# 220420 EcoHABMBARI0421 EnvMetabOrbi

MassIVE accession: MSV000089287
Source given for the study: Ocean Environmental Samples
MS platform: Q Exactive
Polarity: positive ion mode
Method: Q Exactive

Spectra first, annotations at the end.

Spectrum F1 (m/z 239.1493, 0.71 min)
[89.060,100] (C4H9O2+); [133.086,45] (C6H13O3+); [151.097,3]; [177.113,4]; [239.147,10] (C10H23O6+ precursor)
Spectrum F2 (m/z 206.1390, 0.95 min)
[75.044,13] (C3H7O2+); [86.060,1] (C4H8NO+); [87.044,5] (C4H7O2+); [89.023,2] (C3H5O3+); [97.028,1] (C5H5O2+); [98.060,1] (C5H8NO+); [99.044,2] (C5H7O2+); [102.091,3] (C5H12NO+)
[103.039,1] (C4H7O3+); [104.107,2] (C5H14NO+); [111.044,1] (C6H7O2+); [112.076,1] (C6H10NO+); [114.055,2]; [115.039,1]; [116.071,1] (C5H10NO2+); [118.086,3] (C5H12NO2+)
[128.071,1] (C6H10NO2+); [147.048,2]; [147.065,10] (C6H11O4+); [156.066,1]; [174.077,1]; [174.113,1] (C8H16NO3+); [188.108,1]; [206.139,100] (C9H20NO4+ precursor)
Spectrum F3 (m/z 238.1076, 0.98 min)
[88.112,3]; [147.048,4]; [147.064,4]; [178.086,100] (C10H12NO2+); [193.052,3]; [220.099,5]; [238.108,92] (C12H16NO4+ precursor)
Spectrum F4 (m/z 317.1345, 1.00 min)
[84.081,1] (C5H10N+); [98.060,2] (C5H8NO+); [126.055,1] (C6H8NO2+); [136.075,1] (C8H10NO+); [138.055,2] (C7H8NO2+); [142.123,2] (C8H16NO+); [152.071,2] (C8H10NO2+); [164.070,1] (C9H10NO2+)
[166.086,2] (C9H12NO2+); [168.065,2] (C8H10NO3+); [181.061,1] (C8H9N2O3+); [186.100,2]; [196.060,1] (C9H10NO4+); [209.092,2] (C10H13N2O3+); [227.103,2] (C10H15N2O4+); [229.082,22] (C9H13N2O5+)
[245.114,11] (C10H17N2O5+); [253.083,4] (C11H13N2O5+); [253.120,1] (C12H17N2O4+); [255.099,1]; [258.122,9] (C11H18N2O5+•); [269.113,2] (C12H17N2O5+); [273.071,6] (C10H13N2O7+); [281.113,2] (C13H17N2O5+)
[299.125,3] (C13H19N2O6+); [300.108,2] (C13H18NO7+); [302.111,4] (C12H18N2O7+•); [317.135,100] (C13H21N2O7+ precursor)
Spectrum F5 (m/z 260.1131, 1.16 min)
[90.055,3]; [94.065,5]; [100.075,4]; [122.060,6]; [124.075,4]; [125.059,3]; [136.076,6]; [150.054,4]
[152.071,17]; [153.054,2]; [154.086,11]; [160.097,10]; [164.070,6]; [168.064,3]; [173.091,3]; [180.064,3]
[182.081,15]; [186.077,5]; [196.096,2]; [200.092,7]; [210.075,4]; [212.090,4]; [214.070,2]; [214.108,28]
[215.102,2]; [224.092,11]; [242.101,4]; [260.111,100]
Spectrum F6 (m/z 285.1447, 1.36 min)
[138.055,1] (C7H8NO2+); [195.113,2] (C10H15N2O2+); [197.092,28] (C9H13N2O3+); [226.131,14] (C11H18N2O3+•); [239.103,2] (C11H15N2O4+); [241.082,18] (C10H13N2O5+); [267.098,1]; [267.133,1] (C13H19N2O4+)
[270.121,14] (C12H18N2O5+•); [285.145,100] (C13H21N2O5+ precursor)
Spectrum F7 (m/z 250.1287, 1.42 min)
[75.044,16] (C3H7O2+); [87.044,4] (C4H7O2+); [87.056,6]; [98.060,16] (C5H8NO+); [99.044,4] (C5H7O2+); [111.044,9] (C6H7O2+); [113.060,6] (C6H9O2+); [116.071,8] (C5H10NO2+)
[118.050,4] (C4H8NO3+); [124.076,16] (C7H10NO+); [126.055,5] (C6H8NO2+); [130.087,18] (C6H12NO2+); [138.055,7] (C7H8NO2+); [140.071,9] (C7H10NO2+); [141.055,8] (C7H9O3+); [144.066,23] (C6H10NO3+)
[150.056,4] (C8H8NO2+); [158.081,100] (C7H12NO3+); [176.092,5] (C7H14NO4+); [178.054,9]; [200.092,7] (C9H14NO4+); [204.102,7]; [218.103,39] (C9H16NO5+); [222.044,26]
[232.096,15]; [232.116,5]; [232.134,7]; [240.055,7]
Spectrum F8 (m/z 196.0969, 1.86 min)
[87.044,4]; [89.060,3]; [91.054,7] (C7H7+); [117.055,25]; [119.049,17] (C8H7O+); [136.076,100] (C8H10NO+); [137.060,51] (C8H9O2+); [147.044,14] (C9H7O2+)
[150.092,6]; [164.071,7]; [178.086,12]; [178.122,4]; [179.070,28] (C10H11O3+); [196.096,21] (C10H14NO3+ precursor)
Spectrum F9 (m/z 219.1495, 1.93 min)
[87.044,7]; [132.045,4] (C8H6NO+); [132.081,6] (C9H10N+); [146.060,3]; [156.065,4]; [160.076,100] (C10H10NO+); [171.059,5]; [203.143,5]
[219.150,85] (C13H19N2O+ precursor)
Spectrum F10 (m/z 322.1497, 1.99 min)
[84.045,5] (C4H6NO+); [96.045,4]; [98.060,6] (C5H8NO+); [126.055,18] (C6H8NO2+); [138.055,100] (C7H8NO2+); [144.066,17] (C6H10NO3+); [168.066,22] (C8H10NO3+); [186.076,20] (C8H12NO4+)
[277.118,3]; [290.124,7] (C12H20NO7+); [305.114,4]
Spectrum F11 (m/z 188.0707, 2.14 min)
[83.049,4] (C5H7O+); [83.086,5]; [84.081,11]; [100.076,7]; [110.060,10]; [111.044,10] (C6H7O2+); [114.055,12]; [115.039,4]
[118.065,23] (C8H8N+); [123.117,4]; [128.071,41]; [139.039,15]; [140.053,6]; [142.086,8]; [143.072,4]; [144.081,18] (C10H10N+)
[146.060,100] (C9H8NO+); [156.065,8]; [156.138,3]; [160.076,4] (C10H10NO+); [170.064,58]; [170.154,3]; [171.065,4]; [188.071,48] (C11H10NO2+ precursor)
Spectrum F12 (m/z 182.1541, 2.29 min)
[79.055,4] (C6H7+); [81.070,65] (C6H9+); [84.081,2]; [91.054,14] (C7H7+); [93.070,9] (C7H9+); [95.086,3] (C7H11+); [105.070,5] (C8H9+); [107.086,6] (C8H11+)
[109.101,3] (C8H13+); [120.081,3] (C8H10N+); [122.060,3]; [123.081,2]; [123.117,52] (C9H15+); [133.101,47] (C10H13+); [136.076,3]; [140.071,2]
[150.019,2]; [150.092,4]; [151.112,24] (C10H15O+); [164.071,3]; [164.107,3]; [164.144,3]; [182.154,100] (C11H20NO+ precursor)

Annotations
F1 (239.1493): The ion is C10H23O6+. Likely class: Organooxygen compounds.
F2 (206.1390): The ion is C9H20NO4+. Estimated probability 1.00.
F3 (238.1076): Likely formula C12H15NO4 ([M+H]+, ion C12H16NO4+). Estimated probability 0.89.
F4 (317.1345): The ion is C13H21N2O7+.
F5 (260.1131): No confident match or formula.
F6 (285.1447): [M+H]+ of Palythene (C13H20N2O5); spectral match. CC=CNC1=C(OC)C(=NCC(=O)O)CC(O)(CO)C1 Alternative with the same formula: CCC=NC1=C(OC)C(=NCC(=O)O)CC(O)(CO)C1.
F7 (250.1287): Likely formula C10H19NO6 ([M+H]+, ion C10H20NO6+). Estimated probability 0.93.
F8 (196.0969): Tentative: Tyrosine methyl ester (C10H13NO3, [M+H]+), COC(=O)C(N)Cc1ccc(O)cc1, or a close isomer.
F9 (219.1495): The ion is C13H19N2O+. Estimated probability 1.00.
Chance of each structure: Cinobufotenine, C[N+](C)(C)CCc1c[nH]c2ccc(O)cc12 as [M]+ (18%); N-despropyl ropinirole, CCCNCCc1cccc2c1CC(=O)N2 as [M+H]+ (3%); other (79%)
F10 (322.1497): Likely formula C13H23NO8 ([M+H]+, ion C13H24NO8+). Likely class: Organooxygen compounds.
Chance of each structure for C13H23NO8 [M+H]+: COC(=O)C(C)OC1C(O)C(CO)OC(OC)C1NC(C)=O (30%); CC(=O)NC1C(OCCCCC(=O)O)OC(CO)C(O)C1O (3%); other (67%)
F11 (188.0707): The ion is C11H10NO2+.
F12 (182.1541): The ion is C11H20NO+.
